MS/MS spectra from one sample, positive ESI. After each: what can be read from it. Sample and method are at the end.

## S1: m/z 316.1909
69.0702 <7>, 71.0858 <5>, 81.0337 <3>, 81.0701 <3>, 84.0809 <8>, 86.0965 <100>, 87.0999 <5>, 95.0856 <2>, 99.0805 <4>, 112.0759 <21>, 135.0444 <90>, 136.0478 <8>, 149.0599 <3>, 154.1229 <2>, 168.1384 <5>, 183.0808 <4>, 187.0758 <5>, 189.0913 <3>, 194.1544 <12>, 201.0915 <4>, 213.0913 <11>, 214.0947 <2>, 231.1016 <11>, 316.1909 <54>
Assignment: C19H25NO3, [M+H]+: piperettine or an isomer (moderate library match). O=C(CCCCC=Cc1ccc2c(c1)OCO2)N1CCCCC1. Belongs to Benzodioxoles. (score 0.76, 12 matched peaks). Retention 5.1 min.
Annotated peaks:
81.0701: C6H9+
84.0809: C5H10N+
86.0965: C5H12N+
112.0759: C6H10NO+
135.0444: C8H7O2+
187.0758: C12H11O2+
189.0913: C12H13O2+
194.1544: C12H20NO+
213.0913: C14H13O2+
231.1016: C14H15O3+
316.1909: C19H26NO3+ precursor

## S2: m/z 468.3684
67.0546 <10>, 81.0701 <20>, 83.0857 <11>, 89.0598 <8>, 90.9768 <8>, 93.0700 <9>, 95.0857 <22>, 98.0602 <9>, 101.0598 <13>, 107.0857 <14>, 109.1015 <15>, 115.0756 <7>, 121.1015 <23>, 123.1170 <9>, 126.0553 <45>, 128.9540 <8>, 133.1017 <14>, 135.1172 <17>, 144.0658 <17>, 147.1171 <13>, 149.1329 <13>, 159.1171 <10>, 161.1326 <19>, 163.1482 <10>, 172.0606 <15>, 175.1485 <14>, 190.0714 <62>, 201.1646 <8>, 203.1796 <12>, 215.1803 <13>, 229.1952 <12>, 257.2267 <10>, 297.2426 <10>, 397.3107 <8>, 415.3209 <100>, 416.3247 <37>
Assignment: Ion formula C27H50NO5+; adduct and structure open. Likely class: Steroids and steroid derivatives. Confidence 1.00. Retention 5.2 min.
Annotated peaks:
67.0546: C5H7+
81.0701: C6H9+
83.0857: C6H11+
93.0700: C7H9+
95.0857: C7H11+
101.0598: C5H9O2+
107.0857: C8H11+
109.1015: C8H13+
115.0756: C6H11O2+
121.1015: C9H13+
123.1170: C9H15+
133.1017: C10H13+
135.1172: C10H15+
147.1171: C11H15+
149.1329: C11H17+
159.1171: C12H15+
161.1326: C12H17+
163.1482: C12H19+
172.0606: C7H10NO4+
175.1485: C13H19+
190.0714: C7H12NO5+
201.1646: C15H21+
203.1796: C15H23+
215.1803: C16H23+
229.1952: C17H25+
257.2267: C19H29+
297.2426: C18H33O3+
397.3107: C27H41O2+
415.3209: C27H43O3+

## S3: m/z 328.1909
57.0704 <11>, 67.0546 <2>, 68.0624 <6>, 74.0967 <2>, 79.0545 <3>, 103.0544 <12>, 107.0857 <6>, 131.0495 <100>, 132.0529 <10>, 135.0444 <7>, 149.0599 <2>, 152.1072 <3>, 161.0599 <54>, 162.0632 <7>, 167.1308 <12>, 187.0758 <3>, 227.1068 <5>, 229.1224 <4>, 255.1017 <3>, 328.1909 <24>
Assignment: Ion formula C20H26NO3+; adduct and structure open. Likely class: Benzodioxoles. Confidence 1.00. Retention 5.2 min.
Annotated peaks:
57.0704: C4H9+
103.0544: C8H7+
107.0857: C8H11+
131.0495: C9H7O+
135.0444: C8H7O2+
161.0599: C10H9O2+
227.1068: C15H15O2+
229.1224: C15H17O2+
328.1909: C20H26NO3+ precursor

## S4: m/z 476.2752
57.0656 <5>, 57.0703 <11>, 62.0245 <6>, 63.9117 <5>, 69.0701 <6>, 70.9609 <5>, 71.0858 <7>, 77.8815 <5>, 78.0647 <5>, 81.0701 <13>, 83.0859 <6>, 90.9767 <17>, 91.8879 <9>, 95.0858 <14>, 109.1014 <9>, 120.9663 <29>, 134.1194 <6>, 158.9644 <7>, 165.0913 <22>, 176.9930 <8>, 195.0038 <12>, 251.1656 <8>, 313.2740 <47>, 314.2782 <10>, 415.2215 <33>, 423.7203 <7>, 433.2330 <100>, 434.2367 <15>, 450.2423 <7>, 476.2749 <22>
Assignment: C21H44NO7P, [M+Na]+: LPE 16:0 or an isomer (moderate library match). The spectrum gives chain length, not branching or attachment site. Class: lysophosphatidylethanolamine. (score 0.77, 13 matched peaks). Retention 5.2 min.
Annotated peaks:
57.0703: C4H9+
69.0701: C5H9+
71.0858: C5H11+
81.0701: C6H9+
83.0859: C6H11+
95.0858: C7H11+
109.1014: C8H13+
176.9930: C3H7NaO5P+
195.0038: C3H9NaO6P+
313.2740: C19H37O3+
415.2215: C19H37NaO6P+
433.2330: C19H39NaO7P+
476.2749: C21H44NNaO7P+ precursor

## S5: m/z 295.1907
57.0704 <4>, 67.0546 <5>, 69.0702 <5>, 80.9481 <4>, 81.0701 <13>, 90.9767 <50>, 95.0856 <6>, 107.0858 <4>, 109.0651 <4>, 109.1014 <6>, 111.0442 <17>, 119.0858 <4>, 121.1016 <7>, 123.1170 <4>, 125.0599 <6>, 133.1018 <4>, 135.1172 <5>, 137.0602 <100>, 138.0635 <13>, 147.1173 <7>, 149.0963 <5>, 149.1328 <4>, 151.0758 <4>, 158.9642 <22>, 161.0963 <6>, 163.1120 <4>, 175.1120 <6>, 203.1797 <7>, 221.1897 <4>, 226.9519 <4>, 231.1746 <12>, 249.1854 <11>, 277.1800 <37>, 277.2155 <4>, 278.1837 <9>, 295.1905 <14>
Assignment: Ion formula C17H27O4+; adduct and structure open. Confidence 0.99. Retention 5.3 min.
Annotated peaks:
67.0546: C5H7+
69.0702: C5H9+
81.0701: C6H9+
95.0856: C7H11+
107.0858: C8H11+
109.1014: C8H13+
111.0442: C6H7O2+
119.0858: C9H11+
121.1016: C9H13+
123.1170: C9H15+
125.0599: C7H9O2+
135.1172: C10H15+
137.0602: C8H9O2+
147.1173: C11H15+
149.0963: C10H13O+
161.0963: C11H13O+
163.1120: C11H15O+
175.1120: C12H15O+
203.1797: C15H23+
231.1746: C16H23O+
249.1854: C16H25O2+
277.1800: C17H25O3+
295.1905: C17H27O4+ precursor

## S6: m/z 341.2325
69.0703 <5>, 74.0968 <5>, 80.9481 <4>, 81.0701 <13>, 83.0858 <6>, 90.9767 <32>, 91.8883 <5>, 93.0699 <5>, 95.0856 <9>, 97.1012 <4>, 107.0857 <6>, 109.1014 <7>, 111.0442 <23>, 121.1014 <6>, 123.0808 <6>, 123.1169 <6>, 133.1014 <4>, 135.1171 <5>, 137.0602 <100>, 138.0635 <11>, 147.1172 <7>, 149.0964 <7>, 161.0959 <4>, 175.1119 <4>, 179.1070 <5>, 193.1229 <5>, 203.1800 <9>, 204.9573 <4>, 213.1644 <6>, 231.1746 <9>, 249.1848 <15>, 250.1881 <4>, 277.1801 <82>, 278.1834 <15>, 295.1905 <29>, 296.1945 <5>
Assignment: Likely formula C19H32O5 ([M+H]+, ion C19H33O5+). Confidence 0.94. Retention 5.3 min.
Structure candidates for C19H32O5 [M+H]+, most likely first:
COC(=O)CCCCCCCCCCC1(OC)OC(=O)C(C)=C1C 0.26
CCOC(=O)CCCCCCCCCCC1(O)OC(=O)C(C)=C1C (in silico) 0.03
not listed 0.71
Annotated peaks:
69.0703: C5H9+
81.0701: C6H9+
83.0858: C6H11+
93.0699: C7H9+
95.0856: C7H11+
107.0857: C8H11+
109.1014: C8H13+
111.0442: C6H7O2+
121.1014: C9H13+
123.0808: C8H11O+
123.1169: C9H15+
133.1014: C10H13+
135.1171: C10H15+
137.0602: C8H9O2+
147.1172: C11H15+
149.0964: C10H13O+
161.0959: C11H13O+
179.1070: C11H15O2+
193.1229: C12H17O2+
203.1800: C15H23+
213.1644: C16H21+
231.1746: C16H23O+
249.1848: C16H25O2+
277.1801: C17H25O3+
295.1905: C17H27O4+

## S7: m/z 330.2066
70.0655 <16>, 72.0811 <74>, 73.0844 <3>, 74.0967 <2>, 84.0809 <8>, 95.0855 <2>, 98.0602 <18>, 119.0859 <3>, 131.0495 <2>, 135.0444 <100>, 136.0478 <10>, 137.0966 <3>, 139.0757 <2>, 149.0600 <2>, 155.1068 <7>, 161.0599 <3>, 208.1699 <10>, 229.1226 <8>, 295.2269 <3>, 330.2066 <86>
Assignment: Ion formula C20H28NO3+; adduct and structure open. Likely class: Benzodioxoles. Confidence 1.00. Retention 5.3 min.
Annotated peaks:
70.0655: C4H8N+
72.0811: C4H10N+
84.0809: C5H10N+
98.0602: C5H8NO+
135.0444: C8H7O2+
155.1068: C9H15O2+
208.1699: C13H22NO+
229.1226: C15H17O2+
330.2066: C20H28NO3+ precursor

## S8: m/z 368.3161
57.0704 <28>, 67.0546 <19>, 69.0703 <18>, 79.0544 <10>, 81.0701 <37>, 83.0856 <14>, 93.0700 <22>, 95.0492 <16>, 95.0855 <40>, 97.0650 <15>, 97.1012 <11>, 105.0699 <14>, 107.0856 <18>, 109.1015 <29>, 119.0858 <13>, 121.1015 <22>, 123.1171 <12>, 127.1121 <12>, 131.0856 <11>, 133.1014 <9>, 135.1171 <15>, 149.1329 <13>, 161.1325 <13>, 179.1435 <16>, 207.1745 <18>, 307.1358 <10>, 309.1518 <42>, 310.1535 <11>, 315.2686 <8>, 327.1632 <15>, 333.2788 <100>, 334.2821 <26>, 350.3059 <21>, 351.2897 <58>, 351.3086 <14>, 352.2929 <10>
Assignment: Ion formula C22H42NO3+; adduct and structure open. Confidence 1.00. Retention 5.3 min.
Annotated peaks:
57.0704: C4H9+
67.0546: C5H7+
69.0703: C5H9+
79.0544: C6H7+
81.0701: C6H9+
83.0856: C6H11+
93.0700: C7H9+
95.0492: C6H7O+
95.0855: C7H11+
97.0650: C6H9O+
97.1012: C7H13+
105.0699: C8H9+
107.0856: C8H11+
109.1015: C8H13+
119.0858: C9H11+
121.1015: C9H13+
123.1171: C9H15+
127.1121: C8H15O+
131.0856: C10H11+
133.1014: C10H13+
135.1171: C10H15+
149.1329: C11H17+
161.1325: C12H17+
179.1435: C12H19O+
207.1745: C14H23O+
315.2686: C22H35O+
333.2788: C22H37O2+
350.3059: C22H40NO2+
351.2897: C22H39O3+

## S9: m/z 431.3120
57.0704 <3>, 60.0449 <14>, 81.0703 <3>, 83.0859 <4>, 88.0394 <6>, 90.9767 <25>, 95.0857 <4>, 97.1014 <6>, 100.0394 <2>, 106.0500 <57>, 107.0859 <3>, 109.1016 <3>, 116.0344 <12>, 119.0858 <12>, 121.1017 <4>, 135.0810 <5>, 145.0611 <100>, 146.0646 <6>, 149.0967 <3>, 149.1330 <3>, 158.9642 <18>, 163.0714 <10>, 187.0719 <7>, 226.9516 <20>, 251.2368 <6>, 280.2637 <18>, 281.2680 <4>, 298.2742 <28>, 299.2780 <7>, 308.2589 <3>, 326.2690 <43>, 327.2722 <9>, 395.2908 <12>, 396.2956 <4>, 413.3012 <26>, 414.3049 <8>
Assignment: Likely formula C22H42N2O6 ([M+H]+, ion C22H43N2O6+). Likely class: Carboxylic acids and derivatives. Confidence 0.98. Retention 5.4 min.
Structure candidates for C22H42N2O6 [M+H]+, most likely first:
N-3-hydroxy-13-methyl-hexadecanoyl glycyl-serine, CC(C)CCCCCCCCCCCC(O)CC(=O)NCC(=O)NC(CO)C(=O)O 0.30
CCCCCCCCCCCCCCC(O)CC(=O)NCC(=O)NC(CO)C(=O)O (in silico) 0.03
CCCC(C)CCCCCCCCCC(O)CC(=O)NCC(=O)NC(CO)C(=O)O 0.03
not listed 0.64
Annotated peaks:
60.0449: C2H6NO+
88.0394: C3H6NO2+
95.0857: C7H11+
97.1014: C7H13+
106.0500: C3H8NO3+
116.0344: C4H6NO3+
119.0858: C9H11+
121.1017: C9H13+
135.0810: C9H11O+
145.0611: C5H9N2O3+
163.0714: C5H11N2O4+
187.0719: C7H11N2O4+
251.2368: C17H31O+
280.2637: C18H34NO+
298.2742: C18H36NO2+
326.2690: C19H36NO3+
395.2908: C22H39N2O4+
413.3012: C22H41N2O5+

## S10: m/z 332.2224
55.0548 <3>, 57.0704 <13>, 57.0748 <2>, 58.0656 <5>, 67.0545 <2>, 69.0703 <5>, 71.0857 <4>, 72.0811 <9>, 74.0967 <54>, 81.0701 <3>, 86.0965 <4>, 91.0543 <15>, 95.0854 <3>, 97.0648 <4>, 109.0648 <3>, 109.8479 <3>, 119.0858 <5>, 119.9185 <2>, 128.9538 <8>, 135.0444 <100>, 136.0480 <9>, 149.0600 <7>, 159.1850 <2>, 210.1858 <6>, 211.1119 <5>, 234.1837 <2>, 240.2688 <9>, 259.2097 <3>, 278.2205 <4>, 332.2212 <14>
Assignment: Ion formula C20H30NO3+; adduct and structure open. Likely class: Benzodioxoles. Confidence 1.00. Retention 5.4 min.
Annotated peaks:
57.0704: C4H9+
58.0656: C3H8N+
69.0703: C5H9+
71.0857: C5H11+
72.0811: C4H10N+
74.0967: C4H12N+
91.0543: C7H7+
119.0858: C9H11+
135.0444: C8H7O2+
149.0600: C9H9O2+
210.1858: C13H24NO+
332.2212: C20H30NO3+ precursor

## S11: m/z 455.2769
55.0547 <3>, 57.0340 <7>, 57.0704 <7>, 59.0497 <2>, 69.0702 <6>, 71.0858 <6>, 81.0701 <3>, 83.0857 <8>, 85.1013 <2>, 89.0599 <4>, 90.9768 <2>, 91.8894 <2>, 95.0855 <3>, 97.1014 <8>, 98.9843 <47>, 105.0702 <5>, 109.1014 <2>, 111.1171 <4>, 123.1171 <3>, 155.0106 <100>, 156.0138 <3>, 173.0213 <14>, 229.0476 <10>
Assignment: Ion formula C21H44O8P+; adduct and structure open. Likely class: Glycerophospholipids. Confidence 0.98. Retention 5.5 min.
Annotated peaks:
57.0340: C3H5O+
57.0704: C4H9+
69.0702: C5H9+
71.0858: C5H11+
83.0857: C6H11+
97.1014: C7H13+
98.9843: H4O4P+
105.0702: C8H9+
155.0106: C3H8O5P+
173.0213: C3H10O6P+
229.0476: C6H14O7P+

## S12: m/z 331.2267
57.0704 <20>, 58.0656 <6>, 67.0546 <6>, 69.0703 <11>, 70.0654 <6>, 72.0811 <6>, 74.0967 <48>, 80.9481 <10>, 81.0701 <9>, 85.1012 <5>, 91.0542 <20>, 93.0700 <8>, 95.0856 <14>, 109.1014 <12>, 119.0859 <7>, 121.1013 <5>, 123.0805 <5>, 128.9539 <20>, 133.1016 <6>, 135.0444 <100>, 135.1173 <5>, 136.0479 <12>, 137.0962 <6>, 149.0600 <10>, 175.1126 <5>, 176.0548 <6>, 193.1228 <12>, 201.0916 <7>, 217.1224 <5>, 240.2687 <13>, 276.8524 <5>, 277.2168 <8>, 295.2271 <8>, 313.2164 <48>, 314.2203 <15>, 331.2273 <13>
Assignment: Ion formula C21H31O3+; adduct and structure open. Confidence 0.99. Retention 5.5 min.
Annotated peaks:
57.0704: C4H9+
67.0546: C5H7+
69.0703: C5H9+
81.0701: C6H9+
85.1012: C6H13+
91.0542: C7H7+
93.0700: C7H9+
95.0856: C7H11+
109.1014: C8H13+
119.0859: C9H11+
121.1013: C9H13+
123.0805: C8H11O+
133.1016: C10H13+
135.0444: C8H7O2+
135.1173: C10H15+
137.0962: C9H13O+
149.0600: C9H9O2+
175.1126: C12H15O+
193.1228: C12H17O2+
201.0916: C13H13O2+
217.1224: C14H17O2+
277.2168: C18H29O2+
313.2164: C21H29O2+
331.2273: C21H31O3+ precursor

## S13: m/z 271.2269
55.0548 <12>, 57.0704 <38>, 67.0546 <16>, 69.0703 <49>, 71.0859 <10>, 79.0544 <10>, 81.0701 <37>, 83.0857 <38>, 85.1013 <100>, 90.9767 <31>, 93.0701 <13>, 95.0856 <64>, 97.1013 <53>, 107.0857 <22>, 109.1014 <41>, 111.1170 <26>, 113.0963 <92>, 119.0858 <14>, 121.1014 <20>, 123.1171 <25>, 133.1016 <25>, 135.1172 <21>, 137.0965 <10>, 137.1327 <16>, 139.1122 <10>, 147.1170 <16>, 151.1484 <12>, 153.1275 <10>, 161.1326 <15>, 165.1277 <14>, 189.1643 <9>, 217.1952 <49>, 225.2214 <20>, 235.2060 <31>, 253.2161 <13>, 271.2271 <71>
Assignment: Likely formula C16H30O3 ([M+H]+, ion C16H31O3+). Confidence 0.88. Retention 5.5 min.
Annotated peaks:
55.0548: C4H7+
57.0704: C4H9+
67.0546: C5H7+
69.0703: C5H9+
71.0859: C5H11+
79.0544: C6H7+
81.0701: C6H9+
83.0857: C6H11+
85.1013: C6H13+
93.0701: C7H9+
95.0856: C7H11+
97.1013: C7H13+
107.0857: C8H11+
109.1014: C8H13+
111.1170: C8H15+
113.0963: C7H13O+
119.0858: C9H11+
121.1014: C9H13+
123.1171: C9H15+
133.1016: C10H13+
135.1172: C10H15+
137.0965: C9H13O+
137.1327: C10H17+
139.1122: C9H15O+
147.1170: C11H15+
151.1484: C11H19+
153.1275: C10H17O+
189.1643: C14H21+
217.1952: C16H25+
225.2214: C15H29O+
235.2060: C16H27O+
253.2161: C16H29O2+
271.2271: C16H31O3+ precursor

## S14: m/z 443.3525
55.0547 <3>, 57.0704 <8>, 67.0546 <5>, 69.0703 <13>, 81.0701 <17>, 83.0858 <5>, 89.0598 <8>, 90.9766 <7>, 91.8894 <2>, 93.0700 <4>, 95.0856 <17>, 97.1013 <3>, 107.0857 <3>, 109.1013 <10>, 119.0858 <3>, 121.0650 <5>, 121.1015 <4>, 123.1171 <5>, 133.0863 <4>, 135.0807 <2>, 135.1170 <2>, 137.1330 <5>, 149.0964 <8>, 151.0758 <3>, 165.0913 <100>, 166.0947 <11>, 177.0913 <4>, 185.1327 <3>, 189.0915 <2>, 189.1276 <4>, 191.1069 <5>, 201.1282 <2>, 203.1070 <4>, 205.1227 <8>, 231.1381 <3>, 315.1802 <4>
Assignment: Ion formula C29H47O3+; adduct and structure open. Likely class: Prenol lipids. Confidence 1.00. Retention 5.5 min.
Structure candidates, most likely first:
13'-carboxy-alpha-tocopherol, Cc1c(C)c2c(c(C)c1O)CCC(C)(CCCC(C)CCCC(C)CCCC(C)C(=O)O)O2 as [M+H-H2O]+ 0.14
CC(C)=CCCC(C)=CCCC(C)=CCCC(C)(O)CCc1c(C)c(O)c(C)c(C)c1O as [M+H]+ 0.13
not listed 0.73
Annotated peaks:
57.0704: C4H9+
67.0546: C5H7+
69.0703: C5H9+
81.0701: C6H9+
83.0858: C6H11+
93.0700: C7H9+
95.0856: C7H11+
109.1013: C8H13+
121.0650: C8H9O+
121.1015: C9H13+
123.1171: C9H15+
137.1330: C10H17+
149.0964: C10H13O+
165.0913: C10H13O2+
191.1069: C12H15O2+
205.1227: C13H17O2+

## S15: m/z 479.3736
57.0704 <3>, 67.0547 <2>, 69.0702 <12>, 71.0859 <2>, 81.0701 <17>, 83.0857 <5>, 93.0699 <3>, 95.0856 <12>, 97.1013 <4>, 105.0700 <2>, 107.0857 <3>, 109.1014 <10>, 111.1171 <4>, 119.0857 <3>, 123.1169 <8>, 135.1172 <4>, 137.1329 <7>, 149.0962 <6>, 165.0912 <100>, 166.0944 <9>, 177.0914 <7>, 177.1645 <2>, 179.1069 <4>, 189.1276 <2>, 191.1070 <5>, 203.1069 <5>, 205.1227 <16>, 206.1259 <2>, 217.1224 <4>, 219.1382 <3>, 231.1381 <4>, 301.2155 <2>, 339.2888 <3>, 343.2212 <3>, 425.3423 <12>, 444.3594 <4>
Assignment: Ion formula C29H51O5+; adduct and structure open. Likely class: Prenol lipids. Confidence 1.00. Retention 5.5 min.
Annotated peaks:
69.0702: C5H9+
81.0701: C6H9+
83.0857: C6H11+
95.0856: C7H11+
109.1014: C8H13+
111.1171: C8H15+
123.1169: C9H15+
137.1329: C10H17+
149.0962: C10H13O+
165.0912: C10H13O2+
177.0914: C11H13O2+
191.1070: C12H15O2+
203.1069: C13H15O2+
205.1227: C13H17O2+
217.1224: C14H17O2+
231.1381: C15H19O2+
425.3423: C29H45O2+

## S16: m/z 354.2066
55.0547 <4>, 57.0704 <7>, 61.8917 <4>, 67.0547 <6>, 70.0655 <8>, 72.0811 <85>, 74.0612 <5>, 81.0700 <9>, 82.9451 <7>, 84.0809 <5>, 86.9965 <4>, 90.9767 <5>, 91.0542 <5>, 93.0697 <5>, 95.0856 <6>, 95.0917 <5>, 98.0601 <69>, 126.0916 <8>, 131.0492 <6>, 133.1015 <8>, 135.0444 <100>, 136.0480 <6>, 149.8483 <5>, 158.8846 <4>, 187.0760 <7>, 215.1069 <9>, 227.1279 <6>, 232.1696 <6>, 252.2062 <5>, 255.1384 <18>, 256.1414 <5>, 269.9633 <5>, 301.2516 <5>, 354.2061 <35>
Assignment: Ion formula C22H28NO3+; adduct and structure open. Likely class: Benzodioxoles. Confidence 1.00. Retention 5.6 min.
Annotated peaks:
57.0704: C4H9+
67.0547: C5H7+
70.0655: C4H8N+
72.0811: C4H10N+
81.0700: C6H9+
84.0809: C5H10N+
91.0542: C7H7+
93.0697: C7H9+
95.0856: C7H11+
98.0601: C5H8NO+
126.0916: C7H12NO+
131.0492: C9H7O+
133.1015: C10H13+
135.0444: C8H7O2+
187.0760: C12H11O2+
215.1069: C14H15O2+
232.1696: C15H22NO+
255.1384: C17H19O2+
354.2061: C22H28NO3+ precursor

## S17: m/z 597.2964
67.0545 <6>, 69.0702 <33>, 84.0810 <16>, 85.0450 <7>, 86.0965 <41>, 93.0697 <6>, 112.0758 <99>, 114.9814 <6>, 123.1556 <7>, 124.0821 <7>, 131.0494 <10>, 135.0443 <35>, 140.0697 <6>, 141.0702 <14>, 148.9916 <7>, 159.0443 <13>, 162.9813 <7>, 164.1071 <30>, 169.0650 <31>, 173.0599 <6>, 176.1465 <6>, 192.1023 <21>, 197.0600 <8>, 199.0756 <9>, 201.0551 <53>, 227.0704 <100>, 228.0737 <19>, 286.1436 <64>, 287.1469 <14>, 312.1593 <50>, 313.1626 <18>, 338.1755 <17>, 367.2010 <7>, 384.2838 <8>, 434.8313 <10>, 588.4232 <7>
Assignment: Likely formula C36H40N2O6 ([M+H]+, ion C36H41N2O6+). Likely class: Benzodioxoles. Confidence 0.93. Retention 5.6 min.
Structure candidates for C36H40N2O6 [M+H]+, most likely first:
O=C(C1C=CC(C=Cc2ccc3c(c2)OCO3)C(C=Cc2ccc3c(c2)OCO3)C1C(=O)N1CCCCC1)N1CCCCC1 0.07
Pipercyclobutanamide B, O=C(C=CC1C(C=CC=Cc2ccc3c(c2)OCO3)C(C(=O)N2CCCCC2)C1c1ccc2c(c1)OCO2)N1CCCCC1 0.05
O=C(C=CC1C(C=Cc2ccc3c(c2)OCO3)C(C=Cc2ccc3c(c2)OCO3)C1C(=O)N1CCCCC1)N1CCCCC1 0.04
O=C(C=CC1C(C=Cc2ccc3c(c2)OCO3)C(C=CC(=O)N2CCCCC2)C1c1ccc2c(c1)OCO2)N1CCCCC1 (in silico) 0.04
not listed 0.80
Annotated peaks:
67.0545: C5H7+
69.0702: C5H9+
84.0810: C5H10N+
86.0965: C5H12N+
93.0697: C7H9+
112.0758: C6H10NO+
131.0494: C9H7O+
135.0443: C8H7O2+
141.0702: C11H9+
159.0443: C10H7O2+
164.1071: C10H14NO+
169.0650: C12H9O+
173.0599: C11H9O2+
192.1023: C11H14NO2+
197.0600: C13H9O2+
199.0756: C13H11O2+
201.0551: C12H9O3+
227.0704: C14H11O3+
286.1436: C17H20NO3+
312.1593: C19H22NO3+
338.1755: C21H24NO3+

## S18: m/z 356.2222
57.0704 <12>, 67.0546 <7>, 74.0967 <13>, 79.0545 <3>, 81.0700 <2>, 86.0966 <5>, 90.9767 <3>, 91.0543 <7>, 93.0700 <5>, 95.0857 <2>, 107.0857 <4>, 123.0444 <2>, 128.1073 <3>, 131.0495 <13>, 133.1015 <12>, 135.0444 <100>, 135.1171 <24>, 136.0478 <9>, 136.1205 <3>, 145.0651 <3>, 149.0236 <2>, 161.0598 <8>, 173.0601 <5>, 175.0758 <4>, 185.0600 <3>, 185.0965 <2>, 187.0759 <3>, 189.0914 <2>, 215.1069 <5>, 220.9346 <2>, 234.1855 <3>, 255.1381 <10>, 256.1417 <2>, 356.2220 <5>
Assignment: Ion formula C22H30NO3+; adduct and structure open. Likely class: Benzodioxoles. Confidence 1.00. Retention 5.7 min.
Annotated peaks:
57.0704: C4H9+
67.0546: C5H7+
74.0967: C4H12N+
86.0966: C5H12N+
91.0543: C7H7+
93.0700: C7H9+
107.0857: C8H11+
131.0495: C9H7O+
133.1015: C10H13+
135.0444: C8H7O2+
135.1171: C10H15+
161.0598: C10H9O2+
173.0601: C11H9O2+
215.1069: C14H15O2+
255.1381: C17H19O2+
356.2220: C22H30NO3+ precursor
